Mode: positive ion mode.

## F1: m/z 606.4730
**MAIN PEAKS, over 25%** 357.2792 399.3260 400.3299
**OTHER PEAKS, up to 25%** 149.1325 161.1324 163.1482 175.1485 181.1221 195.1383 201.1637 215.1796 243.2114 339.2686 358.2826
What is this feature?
Likely formula C36H60O6 ([M+NH4]+, ion C36H64NO6+). Class: Steroids and steroid derivatives. Confidence 0.96. It comes off at 374 s.
Peak assignments: 399.3260: C27H43O2+ | 357.2792: C24H37O2+ | 243.2114: C18H27+ | 215.1796: C16H23+ | 201.1637: C15H21+ | 195.1383: C12H19O2+ | 181.1221: C11H17O2+ | 175.1485: C13H19+ | 163.1482: C12H19+ | 161.1324: C12H17+ | 149.1325: C11H17+

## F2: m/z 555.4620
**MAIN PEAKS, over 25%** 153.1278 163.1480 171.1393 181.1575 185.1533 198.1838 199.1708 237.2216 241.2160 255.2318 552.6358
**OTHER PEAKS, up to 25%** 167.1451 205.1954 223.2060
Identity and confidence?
Likely formula C33H62O6 ([M+H]+, ion C33H63O6+). Class: Fatty Acyls. Confidence 0.93. It comes off at 434 s.
Peak assignments: 255.2318: C16H31O2+ | 241.2160: C15H29O2+ | 237.2216: C16H29O+ | 223.2060: C15H27O+ | 205.1954: C15H25+ | 185.1533: C11H21O2+ | 163.1480: C12H19+ | 153.1278: C10H17O+

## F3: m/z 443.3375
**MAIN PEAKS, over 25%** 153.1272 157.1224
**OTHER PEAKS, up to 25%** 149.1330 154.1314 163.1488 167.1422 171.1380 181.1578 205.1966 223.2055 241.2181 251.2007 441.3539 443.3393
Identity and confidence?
Likely formula C25H46O6 ([M+H]+, ion C25H47O6+). Class: Fatty Acyls. Confidence 0.96. It comes off at 310 s.
Peak assignments: 443.3393: C25H47O6+ (precursor) | 251.2007: C16H27O2+ | 223.2055: C15H27O+ | 171.1380: C10H19O2+ | 163.1488: C12H19+ | 157.1224: C9H17O2+ | 153.1272: C10H17O+ | 149.1330: C11H17+

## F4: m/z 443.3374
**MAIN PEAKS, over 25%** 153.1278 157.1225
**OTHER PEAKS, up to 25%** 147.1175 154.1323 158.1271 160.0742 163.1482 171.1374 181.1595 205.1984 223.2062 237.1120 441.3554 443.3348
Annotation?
Likely formula C25H46O6 ([M+H]+, ion C25H47O6+). Class: Fatty Acyls. Confidence 0.98. It comes off at 308 s.
Peak assignments: 443.3348: C25H47O6+ (precursor) | 223.2062: C15H27O+ | 181.1595: C12H21O+ | 171.1374: C10H19O2+ | 163.1482: C12H19+ | 157.1225: C9H17O2+ | 153.1278: C10H17O+ | 147.1175: C11H15+

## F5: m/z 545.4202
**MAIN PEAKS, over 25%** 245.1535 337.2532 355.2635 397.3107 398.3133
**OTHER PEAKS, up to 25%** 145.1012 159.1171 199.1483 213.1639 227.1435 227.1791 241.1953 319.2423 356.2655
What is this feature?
The ion is C34H57O5+. Class: Steroids and steroid derivatives. Confidence 0.99. It comes off at 370 s.
Peak assignments: 397.3107: C27H41O2+ | 355.2635: C24H35O2+ | 245.1535: C16H21O2+ | 241.1953: C18H25+ | 227.1791: C17H23+ | 227.1435: C16H19O+ | 213.1639: C16H21+ | 199.1483: C15H19+ | 159.1171: C12H15+ | 145.1012: C11H13+

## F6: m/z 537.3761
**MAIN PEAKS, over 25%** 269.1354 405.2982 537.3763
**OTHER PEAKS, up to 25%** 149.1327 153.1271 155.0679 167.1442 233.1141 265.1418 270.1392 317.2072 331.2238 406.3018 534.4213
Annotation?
Likely formula C29H54O7 ([M+Na]+, ion C29H54NaO7+). Confidence 0.94. It comes off at 352 s.
Peak assignments: 537.3763: C29H54NaO7+ (precursor) | 405.2982: C23H42NaO4+ | 331.2238: C19H32NaO3+ | 269.1354: C12H22NaO5+ | 265.1418: C13H22NaO4+ | 233.1141: C12H18NaO3+ | 167.1442: C11H19O+ | 155.0679: C6H12NaO3+ | 153.1271: C10H17O+ | 149.1327: C11H17+

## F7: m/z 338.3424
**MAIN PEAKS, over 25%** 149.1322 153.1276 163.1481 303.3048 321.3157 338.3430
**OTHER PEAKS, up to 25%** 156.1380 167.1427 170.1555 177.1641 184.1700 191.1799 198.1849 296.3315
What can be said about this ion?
Likely formula C22H43NO ([M+H]+, ion C22H44NO+). Confidence 0.99. It comes off at 344 s.
Peak assignments: 338.3430: C22H44NO+ (precursor) | 321.3157: C22H41O+ (loss of NH3) | 303.3048: C22H39+ (loss of H2O + NH3) | 296.3315: C20H42N+ (loss of C2H2O) | 198.1849: C12H24NO+ | 184.1700: C11H22NO+ | 177.1641: C13H21+ | 167.1427: C11H19O+ | 163.1481: C12H19+ | 156.1380: C9H18NO+ | 153.1276: C10H17O+ | 149.1322: C11H17+

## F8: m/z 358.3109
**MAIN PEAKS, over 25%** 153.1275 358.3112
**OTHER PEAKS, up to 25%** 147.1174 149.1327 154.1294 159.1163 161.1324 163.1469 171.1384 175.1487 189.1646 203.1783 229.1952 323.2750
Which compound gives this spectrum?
The ion is C24H40NO+. Confidence 0.99. It comes off at 336 s.
Peak assignments: 358.3112: C24H40NO+ (precursor) | 323.2750: C24H35+ (loss of H2O + NH3) | 229.1952: C17H25+ | 189.1646: C14H21+ | 175.1487: C13H19+ | 161.1324: C12H17+ | 159.1163: C12H15+ | 153.1275: C10H17O+ | 149.1327: C11H17+ | 147.1174: C11H15+

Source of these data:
Instrument: maXis
Method: LC-MS/MS, maXis Q-ToF, positive mode
Material: synthetic acyl ester mixture with fatty acid C7:0
Run type: standard
Project: Synthetic mixtures of acyl esters
